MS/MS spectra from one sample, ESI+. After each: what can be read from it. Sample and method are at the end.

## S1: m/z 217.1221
Large, 50-100%:
217.1212 [precursor]
Medium, 15-50%:
175.0755 [C11H11O2+]; 171.1170 [C13H15+]
Small, 0-15%:
199.1119 [C14H15O+]; 189.1274 [C13H17O+]; 131.0856 [C10H11+]; 173.1327 [C13H17+]; 162.0676 [C10H10O2+•]; 175.1117 [C12H15O+]; 161.0594 [C10H9O2+]; 189.0912 [C12H13O2+]; 143.0857 [C11H11+]; 145.1012 [C11H13+]; 202.0767; 157.1013 [C12H13+]; 147.0803 [C10H11O+]; 105.0697 [C8H9+]; 107.0854 [C8H11+]
Result: Composition C14H17O2+; not identified further. RT 1030 s.

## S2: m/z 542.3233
Large, 50-100%:
184.0732 [C5H15NO4P+]
Medium, 15-50%:
104.1067 [C5H14NO+]
Small, 0-15%:
86.0962 [C5H12N+]; 124.9996 [C2H6O4P+]; 262.1801 [C16H24NO2+]
Result: LPC 20:5, C28H48NO7P, [M+H]+; lysophosphatidylcholine by its class-specific fragments. RT 1031 s.

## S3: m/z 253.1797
Large, 50-100%:
197.1172 [C11H17O3+]; 141.0546 [C7H9O3+]
Medium, 15-50%:
179.1066 [C11H15O2+]; 175.0499
Small, 0-15%:
208.0962; 97.0281 [C5H5O2+]; 123.0439 [C7H7O2+]; 211.1479; 235.0903; 151.1120 [C10H15O+]; 211.1115; 154.0860; 225.1274; 235.1152; 235.1515; 182.0154; 238.0989; 169.1012
Result: Ion C15H25O3+, likely [M+H]+ of C15H24O3; structure open. RT 1033 s.

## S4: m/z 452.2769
Large, 50-100%:
311.2577 [C19H35O3+]
Medium, 15-50%:
135.1167 [C10H15+]; 121.1007 [C9H13+]
Small, 0-15%:
280.2618; 309.8829; 219.2094 [C16H27+]; 97.1006 [C7H13+]; 233.1161 [C14H17O3+]; 129.0542 [C6H9O3+]; 95.0849 [C7H11+]; 237.2208 [C16H29O+]; 81.0691 [C6H9+]; 97.0637 [C6H9O+]; 83.0850 [C6H11+]; 109.1003 [C8H13+]; 107.0846 [C8H11+]; 149.1316 [C11H17+]; 109.0654 [C7H9O+]
Result: [M+H]+ of LPE 16:1, C21H42NO7P (rule-based lipid annotation). RT 1036 s.

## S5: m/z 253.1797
Large, 50-100%:
197.1173 [C11H17O3+]; 175.0501; 141.0546 [C7H9O3+]
Medium, 15-50%:
208.0969; 179.1065 [C11H15O2+]; 235.0868
Small, 0-15%:
225.1053; 211.1120; 238.0988; 123.0439 [C7H7O2+]; 197.0971; 180.1024; 225.1254; 211.1479; 225.1633; 183.1167 [C14H15+]; 97.0267; 158.0592
Result: Ion C15H25O3+, likely [M+H]+ of C15H24O3; structure open. RT 1036 s.

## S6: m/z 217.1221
Large, 50-100%:
217.1224 [precursor]; 202.0989 [C13H14O2+•]
Medium, 15-50%:
171.1169 [C13H15+]; 189.1275 [C13H17O+]
Small, 0-15%:
199.1119 [C14H15O+]; 156.0934 [C12H12+•]; 157.1014 [C12H13+]; 119.0855 [C9H11+]; 173.1327 [C13H17+]; 143.0856 [C11H11+]; 131.0856 [C10H11+]; 158.1090; 145.1013 [C11H13+]; 175.0752 [C11H11O2+]; 202.0786; 175.1121 [C12H15O+]; 147.0805 [C10H11O+]; 161.0963 [C11H13O+]
Result: Composition C14H17O2+; not identified further. RT 1040 s.

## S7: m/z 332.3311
Large, 50-100%:
332.3311 [precursor]
Medium, 15-50%:
240.2685 [C16H34N+]; 91.0540 [C7H7+]
Small, 0-15%:
241.2718; 58.0649 [C3H8N+]; 92.0573
Result: [M]+ of C23H42N: Benzyl-dimethyl-tetradecylammonium, CCCCCCCCCCCCCC[N+](C)(C)Cc1ccccc1, or an isomer much like it. Likely class: Benzene and substituted derivatives. RT 1043 s.
Candidates for C23H42N [M]+, with the chance of each: Benzyl-dimethyl-tetradecylammonium, CCCCCCCCCCCCCC[N+](C)(C)Cc1ccccc1 (0.96); other (0.04)

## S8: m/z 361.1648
Large, 50-100%:
325.1435 [C20H21O4+]; 343.1542 [C20H23O5+]
Medium, 15-50%:
231.1016 [C14H15O3+]; 123.0804 [C8H11O+]; 273.1120 [C16H17O4+]; 361.1700
Small, 0-15%:
297.1483 [C19H21O3+]; 255.1014 [C16H15O3+]; 203.1067 [C13H15O2+]; 283.1325 [C18H19O3+]; 153.0547 [C8H9O3+]; 307.1328; 245.1165; 229.0864; 255.1383; 279.1377; 113.0595; 291.1234
Result: Ion C20H25O6+, likely [M+H]+ of C20H24O6; structure open. RT 1044 s.

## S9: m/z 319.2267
Large, 50-100%:
301.2159 [C20H29O2+]
Medium, 15-50%:
319.2242 [precursor]; 283.2058 [C20H27O+]; 95.0854 [C7H11+]; 145.1011 [C11H13+]; 159.1168 [C12H15+]; 173.1326 [C13H17+]; 131.0856 [C10H11+]; 133.1014 [C10H13+]; 217.1226 [C14H17O2+]; 265.1947 [C20H25+]; 107.0853 [C8H11+]; 161.0961 [C11H13O+]; 157.1008 [C12H13+]; 245.1528 [C16H21O2+]; 147.1164 [C11H15+]; 227.1435; 121.1010 [C9H13+]
Result: Composition C20H31O3+; not identified further. RT 1048 s.

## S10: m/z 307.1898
Large, 50-100%:
123.1165 [C9H15+]; 105.0689 [C8H9+]; 119.0845 [C9H11+]; 141.1265 [C9H17O+]; 121.1002 [C9H13+]; 261.1264; 247.1106; 159.1156 [C12H15+]; 279.1373
Medium, 15-50%:
265.1204; 261.1609; 247.1313; 173.0952 [C12H13O+]; 289.1802; 161.0958 [C11H13O+]; 95.0848 [C7H11+]; 161.1321 [C12H17+]; 123.0802 [C8H11O+]
Result: Composition C18H27O4+; not identified further. RT 1049 s.

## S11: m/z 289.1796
Large, 50-100%:
173.0959 [C12H13O+]; 229.1586 [C16H21O+]; 187.1116 [C13H15O+]
Medium, 15-50%:
233.1164 [C14H17O3+]; 145.1010 [C11H13+]; 159.0805 [C11H11O+]; 289.1797 [precursor]; 159.1166 [C12H15+]; 247.1316 [C15H19O3+]; 217.1582 [C15H21O+]; 201.0907 [C13H13O2+]; 215.1068 [C14H15O2+]; 271.1722
Small, 0-15%:
274.0996; 271.2064; 215.1433 [C15H19O+]; 219.1006 [C13H15O3+]; 97.1011 [C7H13+]
Result: Composition C18H25O3+; not identified further. RT 1052 s.

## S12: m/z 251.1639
Large, 50-100%:
251.1641 [precursor]
Medium, 15-50%:
191.1432 [C13H19O+]
Small, 0-15%:
195.1019 [C11H15O3+]; 233.1535 [C15H21O2+]; 135.0806 [C9H11O+]; 121.1011 [C9H13+]; 209.1538 [C13H21O2+]; 173.1326 [C13H17+]; 163.1483 [C12H19+]; 153.0910 [C9H13O2+]; 177.0910 [C11H13O2+]; 149.0962 [C10H13O+]; 107.0855 [C8H11+]; 135.1167 [C10H15+]; 133.1012 [C10H13+]; 177.1273 [C12H17O+]; 187.1483 [C14H19+]; 205.1589 [C14H21O+]
Result: Ion C15H23O3+, likely [M+H]+ of C15H22O3; structure open. RT 1052 s.

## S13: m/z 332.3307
Large, 50-100%:
332.3308 [precursor]
Medium, 15-50%:
240.2683 [C16H34N+]; 91.0539 [C7H7+]
Small, 0-15%:
58.0649 [C3H8N+]
Result: [M]+ of C23H42N: Benzyl-dimethyl-tetradecylammonium, CCCCCCCCCCCCCC[N+](C)(C)Cc1ccccc1, or an isomer much like it. Likely class: Benzene and substituted derivatives. RT 1053 s.
Candidates for C23H42N [M]+, with the chance of each: Benzyl-dimethyl-tetradecylammonium, CCCCCCCCCCCCCC[N+](C)(C)Cc1ccccc1 (0.97); other (0.03)

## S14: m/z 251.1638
Large, 50-100%:
251.1638 [precursor]
Medium, 15-50%:
191.1430 [C13H19O+]
Small, 0-15%:
233.1533 [C15H21O2+]; 195.1016 [C11H15O3+]; 121.1010 [C9H13+]; 209.1534 [C13H21O2+]; 173.1323 [C13H17+]; 163.1481 [C12H19+]; 135.0802 [C9H11O+]; 153.0909 [C9H13O2+]; 149.0959 [C10H13O+]; 177.0908 [C11H13O2+]; 107.0854 [C8H11+]; 133.1010 [C10H13+]; 135.1168 [C10H15+]; 187.1478 [C14H19+]; 205.1587 [C14H21O+]; 145.1010 [C11H13+]
Result: Ion C15H23O3+, likely [M+H]+ of C15H22O3; structure open. RT 1053 s.

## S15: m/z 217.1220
Large, 50-100%:
217.1224 [precursor]; 202.0988 [C13H14O2+•]
Medium, 15-50%:
171.1168 [C13H15+]; 189.1274 [C13H17O+]
Small, 0-15%:
199.1116 [C14H15O+]; 156.0935 [C12H12+•]; 119.0855 [C9H11+]; 157.1012 [C12H13+]; 173.1325 [C13H17+]; 158.1092; 143.0854 [C11H11+]; 175.1116 [C12H15O+]; 161.0960 [C11H13O+]; 147.0806 [C10H11O+]; 145.1012 [C11H13+]; 131.0855 [C10H11+]; 175.0751 [C11H11O2+]; 133.1011
Result: Composition C14H17O2+; not identified further. RT 1054 s.

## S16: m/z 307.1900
Large, 50-100%:
123.1167 [C9H15+]; 229.1590 [C16H21O+]; 247.1688 [C16H23O2+]; 279.1409; 121.1008 [C9H13+]; 117.0542 [C5H9O3+]; 145.1005 [C11H13+]; 275.1623; 161.0959 [C11H13O+]; 105.0692 [C8H9+]; 261.1263; 289.1812; 133.1006 [C10H13+]; 191.1057 [C12H15O2+]
Medium, 15-50%:
159.0797 [C11H11O+]; 109.1007 [C8H13+]; 205.1208; 247.1106
Result: Composition C18H27O4+; not identified further. RT 1055 s.
Candidates for C18H26O4 [M+H]+, with the chance of each: CCC1=C(C)C(O)(C=CC(C)=CC(=O)OC)C(C)(C)CC1=O (0.07); COC(=O)C1CC2C(=CCC3C(C)(C)CCCC23C)C(=O)O1 (0.05); COC(C=CC1(C)C=CC(=O)O1)C(C)=CCCC(C)C(C)=O (0.05); COC(=O)CCC1(C)C(C)CCC23COC(=O)C2=CCCC31 (0.04); other (0.79)

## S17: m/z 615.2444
Large, 50-100%:
571.2544 [C32H35N4O6+]
Medium, 15-50%:
521.2176; 527.2654 [C31H35N4O4+]; 553.2442 [C32H33N4O5+]
Small, 0-15%:
495.2389 [C30H31N4O3+]; 439.2137; 493.2245; 484.2087; 579.2202; 469.1847; 519.2029 [C31H27N4O4+]; 149.0230 [C8H5O3+]; 483.2755 [C30H35N4O2+]; 455.1690; 569.2355; 271.1445; 483.2049; 525.2460
Result: Ion C33H35N4O8+, likely [M+H]+ of C33H34N4O8; structure open. Likely class: Tetrapyrroles and derivatives. RT 1062 s.

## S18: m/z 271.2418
Large, 50-100%:
271.2418 [precursor]
Medium, 15-50%:
215.1792 [C16H23+]
Small, 0-15%:
201.1635 [C15H21+]; 147.1166 [C11H15+]; 187.1480 [C14H19+]; 109.1009 [C8H13+]; 173.1323 [C13H17+]; 121.1009 [C9H13+]; 95.0852 [C7H11+]; 135.1168 [C10H15+]; 161.1322 [C12H17+]; 175.1481 [C13H19+]; 159.1167 [C12H15+]; 149.1323 [C11H17+]; 107.0853 [C8H11+]; 163.1478 [C12H19+]; 81.0696 [C6H9+]; 123.1166 [C9H15+]
Result: Composition C20H31+; not identified further. RT 1064 s.

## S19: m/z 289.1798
Large, 50-100%:
261.1847 [C17H25O2+]; 274.0989; 229.1583 [C16H21O+]; 213.1270 [C15H17O+]; 177.0909 [C11H13O2+]; 135.0801 [C9H11O+]
Medium, 15-50%:
187.1115 [C13H15O+]; 271.1118; 189.0910 [C12H13O2+]; 201.0896 [C13H13O2+]; 107.0851 [C8H11+]; 95.0851 [C7H11+]; 271.1703; 173.0958 [C12H13O+]; 215.1050; 125.0957 [C8H13O+]; 257.1527 [C17H21O2+]; 253.1593
Result: Composition C18H25O3+; not identified further. RT 1066 s.

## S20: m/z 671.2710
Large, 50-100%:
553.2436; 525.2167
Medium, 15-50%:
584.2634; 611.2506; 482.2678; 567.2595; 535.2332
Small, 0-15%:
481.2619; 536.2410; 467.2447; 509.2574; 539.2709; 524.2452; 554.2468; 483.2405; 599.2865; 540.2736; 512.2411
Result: Unassigned. RT 1070 s.

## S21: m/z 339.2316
Large, 50-100%:
339.2318 [precursor]; 265.1949 [C20H25+]
Medium, 15-50%:
307.2055 [C22H27O+]; 279.2108 [C21H27+]; 289.1949 [C22H25+]; 263.1794 [C20H23+]; 195.1168 [C15H15+]
Small, 0-15%:
209.1322 [C16H17+]; 211.1480 [C16H19+]; 183.1166 [C14H15+]; 237.1632 [C18H21+]; 169.1009 [C13H13+]; 223.1476 [C17H19+]; 237.1278 [C17H17O+]; 131.0851 [C10H11+]; 155.0853 [C12H11+]; 197.1322 [C15H17+]; 129.0697 [C10H9+]
Result: Composition C23H31O2+; not identified further. RT 1079 s.

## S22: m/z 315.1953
Large, 50-100%:
187.1117 [C13H15O+]
Medium, 15-50%:
315.1974 [precursor]
Small, 0-15%:
269.1900 [C19H25O+]; 227.1431 [C16H19O+]; 199.1116 [C14H15O+]; 213.1272 [C15H17O+]; 147.0805 [C10H11O+]; 145.0648 [C10H9O+]; 209.1333; 131.0856 [C10H11+]; 273.1476 [C17H21O3+]; 297.1872; 171.0808 [C12H11O+]; 251.1802
Result: Neutral formula C20H26O3 ([M+H]+); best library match 1,4a-dimethyl-9-oxo-7-propan-2-yl-3,4,10,10a-tetrahydro-2H-phenanthrene-1-carboxylic acid, SMILES C(C)(C)c1ccc2c(c1)C(=O)CC1C(C)(C(=O)O)CCCC21C. Compound class: Lipids and lipid-like molecules / Prenol lipids. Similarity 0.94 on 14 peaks. RT 1082 s.

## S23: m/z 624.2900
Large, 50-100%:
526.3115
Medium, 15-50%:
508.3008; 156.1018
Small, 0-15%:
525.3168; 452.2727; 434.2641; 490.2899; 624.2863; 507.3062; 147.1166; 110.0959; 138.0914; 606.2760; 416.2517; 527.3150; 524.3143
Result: No confident match or formula. RT 1085 s.

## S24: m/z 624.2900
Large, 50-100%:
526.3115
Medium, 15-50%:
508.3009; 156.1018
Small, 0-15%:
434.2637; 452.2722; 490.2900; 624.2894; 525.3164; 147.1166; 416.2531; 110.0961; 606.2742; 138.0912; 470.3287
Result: Not annotated. RT 1086 s.

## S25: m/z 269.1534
Large, 50-100%:
269.1535 [precursor]
Small, 0-15%:
227.1430 [C16H19O+]; 85.0282 [C4H5O2+]; 185.1324 [C14H17+]; 125.0595 [C7H9O2+]; 211.1118 [C15H15O+]; 209.1326 [C16H17+]; 226.1350 [C16H18O+•]; 183.1166 [C14H15+]; 157.1014 [C12H13+]; 251.1433 [C18H19O+]; 125.0960 [C8H13O+]; 194.1091; 147.0805 [C10H11O+]; 85.0643 [C5H9O+]; 143.0856 [C11H11+]; 219.1382 [C14H19O2+]; 171.1164 [C13H15+]
Result: Composition C18H21O2+; not identified further. RT 1090 s.

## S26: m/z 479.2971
Large, 50-100%:
479.2973 [precursor]; 321.2030 [C17H30NaO4+]
Medium, 15-50%:
353.1929 [C17H30NaO6+]
Small, 0-15%:
461.2872 [C25H42NaO6+]; 195.0988 [C9H16NaO3+]; 335.1820 [C17H28NaO5+]; 303.1927 [C17H28NaO3+]; 377.2665 [C21H38NaO4+]; 375.2142 [C20H32NaO5+]; 277.1777; 405.2607; 251.1604; 167.1037
Result: Ion C25H44NaO7+, likely [M+Na]+ of C25H44O7; structure open. RT 1091 s.

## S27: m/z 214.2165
Large, 50-100%:
214.2164 [precursor]
Small, 0-15%:
102.0911 [C5H12NO+]; 116.1069 [C6H14NO+]; 141.0006; 88.0754 [C4H10NO+]
Result: Ion C13H28NO+, likely [M+H]+ of C13H27NO; structure open. Likely class: Fatty Acyls. RT 1096 s.
Candidates for C13H27NO [M+H]+, with the chance of each: N-methyldodecanamide, CCCCCCCCCCCC(=O)NC (0.19); Tridecanamide, CCCCCCCCCCCCC(N)=O (0.07); other (0.74)

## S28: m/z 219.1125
Large, 50-100%:
186.0787 [C11H10N2O+•]
Medium, 15-50%:
219.1142 [precursor]; 171.1042
Small, 0-15%:
187.0866
Result: Composition C12H15N2O2+; not identified further. RT 1105 s.
Candidates for C12H14N2O2 [M+H]+, with the chance of each: 2,2,4-trimethyl-8-nitro-1H-quinoline, CC1=CC(C)(C)Nc2c1cccc2[N+](=O)[O-] (0.14); other (0.86)

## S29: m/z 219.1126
Large, 50-100%:
186.0787 [C11H10N2O+•]
Medium, 15-50%:
219.1144 [precursor]
Small, 0-15%:
171.1042; 187.0864
Result: Composition C12H15N2O2+; not identified further. RT 1106 s.
Candidates for C12H14N2O2 [M+H]+, with the chance of each: 2,2,4-trimethyl-8-nitro-1H-quinoline, CC1=CC(C)(C)Nc2c1cccc2[N+](=O)[O-] (0.14); other (0.86)

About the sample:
Source given for the study: environmental samples
Mass spectrometer: Q Exactive
Preparation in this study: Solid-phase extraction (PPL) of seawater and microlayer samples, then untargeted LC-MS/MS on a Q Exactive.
Setting: seaspray mesocosm
Extract: solid-phase extraction (PPL)
Material: dissolved organic matter
Study: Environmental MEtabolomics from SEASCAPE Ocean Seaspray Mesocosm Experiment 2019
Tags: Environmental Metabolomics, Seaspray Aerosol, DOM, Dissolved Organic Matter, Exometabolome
